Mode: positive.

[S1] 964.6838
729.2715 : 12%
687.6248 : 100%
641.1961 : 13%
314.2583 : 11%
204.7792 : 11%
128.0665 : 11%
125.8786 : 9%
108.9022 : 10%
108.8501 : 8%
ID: PI 42:2, C51H95O13P, [M+NH4]+; phosphatidylinositol by its class-specific fragments. Only the total of carbons and double bonds is known.
Annotated peaks: m/z 314.2583 C22H34O+• | m/z 687.6248 C45H83O4+

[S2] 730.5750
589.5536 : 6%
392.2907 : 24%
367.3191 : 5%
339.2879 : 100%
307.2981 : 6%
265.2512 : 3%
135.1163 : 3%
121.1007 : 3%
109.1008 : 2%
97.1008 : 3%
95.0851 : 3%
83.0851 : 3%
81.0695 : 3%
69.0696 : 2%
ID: Likely formula C41H80NO7P ([M+H]+, ion C41H81NO7P+). Likely class: Glycerophospholipids.
Annotated peaks: m/z 307.2981 C21H39O+ | m/z 339.2879 C21H39O3+ | m/z 367.3191 C23H43O3+ | m/z 392.2907 C20H43NO4P+ | m/z 589.5536 C39H73O3+

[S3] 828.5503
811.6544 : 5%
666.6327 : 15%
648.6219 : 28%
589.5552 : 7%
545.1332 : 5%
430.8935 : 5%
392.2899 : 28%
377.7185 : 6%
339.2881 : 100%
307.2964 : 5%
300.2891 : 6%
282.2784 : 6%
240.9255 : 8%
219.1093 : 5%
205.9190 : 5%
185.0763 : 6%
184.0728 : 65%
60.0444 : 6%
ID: PC 40:9, C48H78NO8P, [M+H]+; phosphatidylcholine by its class-specific fragments.
Annotated peaks: m/z 60.0444 C2H6NO+ | m/z 184.0728 C5H15NO4P+ | m/z 282.2784 C18H36NO+ | m/z 300.2891 C18H38NO2+ | m/z 339.2881 C21H39O3+ | m/z 392.2899 C20H43NO4P+ | m/z 589.5552 C39H73O3+

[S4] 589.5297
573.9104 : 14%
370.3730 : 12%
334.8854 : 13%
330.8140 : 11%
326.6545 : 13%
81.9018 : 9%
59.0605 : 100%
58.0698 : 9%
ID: Ion formula C37H69N2O3+; adduct and structure open. This ion alone may not settle the call.
Annotated peaks: m/z 59.0605 C2H7N2+

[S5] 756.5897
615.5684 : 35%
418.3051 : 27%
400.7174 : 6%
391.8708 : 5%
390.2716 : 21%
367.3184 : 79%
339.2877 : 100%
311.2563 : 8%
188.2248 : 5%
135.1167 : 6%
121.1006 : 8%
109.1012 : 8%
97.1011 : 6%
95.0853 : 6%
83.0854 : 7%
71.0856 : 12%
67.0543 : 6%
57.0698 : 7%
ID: Lipid PE O-38:3 (C43H82NO7P, [M+H]+); chains and positions are not fixed.
Annotated peaks: m/z 57.0698 C4H9+ | m/z 67.0543 C5H7+ | m/z 71.0856 C5H11+ | m/z 83.0854 C6H11+ | m/z 95.0853 C7H11+ | m/z 97.1011 C7H13+ | m/z 109.1012 C8H13+ | m/z 121.1006 C9H13+ | m/z 135.1167 C10H15+ | m/z 311.2563 C19H35O3+ | m/z 339.2877 C21H39O3+ | m/z 367.3184 C23H43O3+ | m/z 418.3051 C22H45NO4P+ | m/z 615.5684 C41H75O3+

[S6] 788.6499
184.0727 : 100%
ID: Likely formula C45H90NO7P ([M+H]+, ion C45H91NO7P+).
Annotated peaks: m/z 184.0727 C5H15NO4P+

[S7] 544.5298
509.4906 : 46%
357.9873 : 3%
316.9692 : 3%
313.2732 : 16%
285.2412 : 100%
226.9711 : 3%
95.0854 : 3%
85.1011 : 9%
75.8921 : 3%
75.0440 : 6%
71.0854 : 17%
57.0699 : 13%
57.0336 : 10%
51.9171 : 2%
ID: Likely formula C33H66O4 ([M+NH4]+, ion C33H70NO4+). Likely class: Glycerolipids.
Annotated peaks: m/z 57.0336 C3H5O+ | m/z 57.0699 C4H9+ | m/z 71.0854 C5H11+ | m/z 75.0440 C3H7O2+ | m/z 85.1011 C6H13+ | m/z 285.2412 C17H33O3+ | m/z 509.4906 C33H65O3+ (loss of H2O + NH3)

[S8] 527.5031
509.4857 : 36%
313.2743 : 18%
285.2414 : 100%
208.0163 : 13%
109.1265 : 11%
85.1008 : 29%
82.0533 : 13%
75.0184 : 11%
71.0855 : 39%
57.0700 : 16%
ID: Ion formula C33H67O4+; adduct and structure open. Likely class: Glycerolipids.
Annotated peaks: m/z 57.0700 C4H9+ | m/z 71.0855 C5H11+ | m/z 85.1008 C6H13+ | m/z 285.2414 C17H33O3+

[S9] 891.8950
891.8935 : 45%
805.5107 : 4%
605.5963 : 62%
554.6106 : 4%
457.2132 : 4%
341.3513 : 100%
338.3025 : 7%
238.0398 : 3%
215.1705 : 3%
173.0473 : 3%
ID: No confident match or formula.

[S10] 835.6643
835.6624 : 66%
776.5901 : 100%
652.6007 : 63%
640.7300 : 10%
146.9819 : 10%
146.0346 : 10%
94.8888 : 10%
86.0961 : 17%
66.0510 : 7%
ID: Lipid SM 42:2;O2 (C47H93N2O6P, [M+Na]+); chains and positions are not fixed.
Annotated peaks: m/z 86.0961 C5H12N+ | m/z 146.9819 C2H5NaO4P+ | m/z 776.5901 C44H84NNaO6P+ (loss of C3H9N) | m/z 835.6624 precursor

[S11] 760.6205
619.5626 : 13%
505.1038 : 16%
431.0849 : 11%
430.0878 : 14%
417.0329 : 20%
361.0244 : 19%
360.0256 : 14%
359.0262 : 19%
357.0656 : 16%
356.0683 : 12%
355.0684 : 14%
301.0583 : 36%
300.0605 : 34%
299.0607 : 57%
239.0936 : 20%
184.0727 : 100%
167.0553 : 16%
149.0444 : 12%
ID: Lipid: PC O-35:1 (C43H86NO7P, [M+H]+).
Annotated peaks: m/z 184.0727 C5H15NO4P+ | m/z 619.5626 C40H75O4+

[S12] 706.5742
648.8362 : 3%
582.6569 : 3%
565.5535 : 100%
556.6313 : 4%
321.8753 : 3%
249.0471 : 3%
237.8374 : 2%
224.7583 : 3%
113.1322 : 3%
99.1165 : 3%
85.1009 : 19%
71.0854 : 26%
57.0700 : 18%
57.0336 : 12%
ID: Ion formula C39H81NO7P+; adduct and structure open. Likely class: Glycerophospholipids.
Annotated peaks: m/z 57.0336 C3H5O+ | m/z 57.0700 C4H9+ | m/z 71.0854 C5H11+ | m/z 85.1009 C6H13+ | m/z 565.5535 C37H73O3+

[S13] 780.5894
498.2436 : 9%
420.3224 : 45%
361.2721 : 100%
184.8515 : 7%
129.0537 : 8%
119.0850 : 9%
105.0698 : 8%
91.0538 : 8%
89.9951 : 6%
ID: Ion formula C45H83NO7P+; adduct and structure open. Likely class: Glycerophospholipids.
Annotated peaks: m/z 91.0538 C7H7+ | m/z 105.0698 C8H9+ | m/z 119.0850 C9H11+ | m/z 129.0537 C6H9O3+ | m/z 361.2721 C23H37O3+ | m/z 420.3224 C22H47NO4P+

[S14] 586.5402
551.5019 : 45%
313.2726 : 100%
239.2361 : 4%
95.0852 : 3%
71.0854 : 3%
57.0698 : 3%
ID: Level 3: DG 16:0_16:0 | C35H68O5 | [M+NH4]+. The spectrum gives chain length, not branching or attachment site.
Annotated peaks: m/z 313.2726 C19H37O3+ | m/z 551.5019 C35H67O4+ (loss of H2O + NH3)

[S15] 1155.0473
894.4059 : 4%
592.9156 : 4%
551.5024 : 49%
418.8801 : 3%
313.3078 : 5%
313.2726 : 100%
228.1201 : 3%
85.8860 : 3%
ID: Ion formula probably C70H140NO10+.
Annotated peaks: m/z 313.2726 C19H37O3+ | m/z 313.3078 C20H41O2+

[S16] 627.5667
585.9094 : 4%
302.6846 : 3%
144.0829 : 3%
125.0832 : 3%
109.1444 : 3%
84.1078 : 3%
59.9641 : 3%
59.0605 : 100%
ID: Ion formula C37H75N2O5+; adduct and structure open. This ion alone may not settle the call.
Annotated peaks: m/z 59.0605 C2H7N2+

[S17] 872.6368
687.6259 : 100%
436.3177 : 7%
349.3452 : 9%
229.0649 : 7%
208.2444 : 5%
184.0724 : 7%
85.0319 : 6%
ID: PS 42:2, C48H90NO10P, [M+H]+; phosphatidylserine by its class-specific fragments.
Annotated peaks: m/z 229.0649 C17H9O+ | m/z 349.3452 C24H45O+ | m/z 436.3177 C22H47NO5P+ | m/z 687.6259 C45H83O4+

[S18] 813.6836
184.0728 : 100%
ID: Lipid SM 42:2;O2 (C47H93N2O6P, [M+H]+); chains and positions are not fixed.
Annotated peaks: m/z 184.0728 C5H15NO4P+

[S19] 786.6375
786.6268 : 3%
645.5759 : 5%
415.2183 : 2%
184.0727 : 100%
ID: Ion formula C45H89NO7P+; adduct and structure open. Likely class: Glycerophospholipids.
Annotated peaks: m/z 184.0727 C5H15NO4P+ | m/z 786.6268 precursor

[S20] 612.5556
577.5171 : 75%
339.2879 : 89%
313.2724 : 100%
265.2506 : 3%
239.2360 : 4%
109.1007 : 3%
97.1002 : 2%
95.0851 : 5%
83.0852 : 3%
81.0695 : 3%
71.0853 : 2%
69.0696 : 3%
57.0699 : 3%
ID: Lipid: DG 16:0_18:1 (C37H70O5, [M+NH4]+).
Annotated peaks: m/z 95.0851 C7H11+ | m/z 313.2724 C19H37O3+ | m/z 339.2879 C21H39O3+ | m/z 577.5171 C37H69O4+ (loss of H2O + NH3)

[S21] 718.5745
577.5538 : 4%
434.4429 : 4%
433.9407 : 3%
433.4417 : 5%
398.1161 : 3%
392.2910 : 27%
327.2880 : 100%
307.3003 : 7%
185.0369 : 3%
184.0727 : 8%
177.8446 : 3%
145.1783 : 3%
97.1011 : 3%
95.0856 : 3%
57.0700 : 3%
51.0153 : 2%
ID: Likely formula C40H80NO7P ([M+H]+, ion C40H81NO7P+). Likely class: Glycerophospholipids.
Annotated peaks: m/z 184.0727 C5H15NO4P+ | m/z 327.2880 C20H39O3+ | m/z 392.2910 C20H43NO4P+ | m/z 577.5538 C38H73O3+

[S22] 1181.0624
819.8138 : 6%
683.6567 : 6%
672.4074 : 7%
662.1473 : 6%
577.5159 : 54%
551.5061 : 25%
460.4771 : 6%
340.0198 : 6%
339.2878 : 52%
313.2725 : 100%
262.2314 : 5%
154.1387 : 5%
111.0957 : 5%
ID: No annotation.

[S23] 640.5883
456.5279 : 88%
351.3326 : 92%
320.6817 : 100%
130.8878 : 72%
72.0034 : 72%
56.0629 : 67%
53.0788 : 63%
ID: No confident match or formula.

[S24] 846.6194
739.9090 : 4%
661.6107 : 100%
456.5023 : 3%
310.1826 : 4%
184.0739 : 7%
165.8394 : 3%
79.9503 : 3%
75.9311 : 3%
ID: Fragments are those of a phosphatidylserine. Mass fits PS 40:1, C46H88NO10P, as [M+H]+.
Annotated peaks: m/z 661.6107 C43H81O4+

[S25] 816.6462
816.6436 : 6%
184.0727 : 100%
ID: Likely formula C46H90NO8P ([M+H]+, ion C46H91NO8P+). Likely class: Glycerophospholipids.
Annotated peaks: m/z 184.0727 C5H15NO4P+ | m/z 816.6436 precursor

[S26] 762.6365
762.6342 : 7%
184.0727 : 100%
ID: Ion formula C43H89NO7P+; adduct and structure open.
Annotated peaks: m/z 184.0727 C5H15NO4P+ | m/z 762.6342 precursor

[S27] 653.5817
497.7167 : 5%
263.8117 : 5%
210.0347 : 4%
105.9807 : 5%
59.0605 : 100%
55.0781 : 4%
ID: Ion formula C39H77N2O5+; adduct and structure open. This ion alone may not settle the call.
Annotated peaks: m/z 59.0605 C2H7N2+

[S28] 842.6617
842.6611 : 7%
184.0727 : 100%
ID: Likely formula C48H92NO8P ([M+H]+, ion C48H93NO8P+). Likely class: Glycerophospholipids.
Annotated peaks: m/z 184.0727 C5H15NO4P+ | m/z 842.6611 precursor

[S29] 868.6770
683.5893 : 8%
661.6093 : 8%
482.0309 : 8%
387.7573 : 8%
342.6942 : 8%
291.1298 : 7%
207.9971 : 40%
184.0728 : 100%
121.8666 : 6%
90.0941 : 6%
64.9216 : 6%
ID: [M+H]+ of PC 42:3, C50H94NO8P (rule-based lipid annotation).
Annotated peaks: m/z 184.0728 C5H15NO4P+ | m/z 661.6093 C43H81O4+

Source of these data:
Organism: Homo sapiens
Acquired on: Thermo Q Exactive Orbitrap
Study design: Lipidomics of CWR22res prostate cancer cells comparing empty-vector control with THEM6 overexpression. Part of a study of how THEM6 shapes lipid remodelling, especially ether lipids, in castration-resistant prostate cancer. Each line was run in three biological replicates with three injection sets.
Run details: genotype: THEM6 overexpression; extract: butanol-methanol 1:1; strain: CWR22res; material: prostate cancer cells; condition: CWR22res_T6_OE
Project: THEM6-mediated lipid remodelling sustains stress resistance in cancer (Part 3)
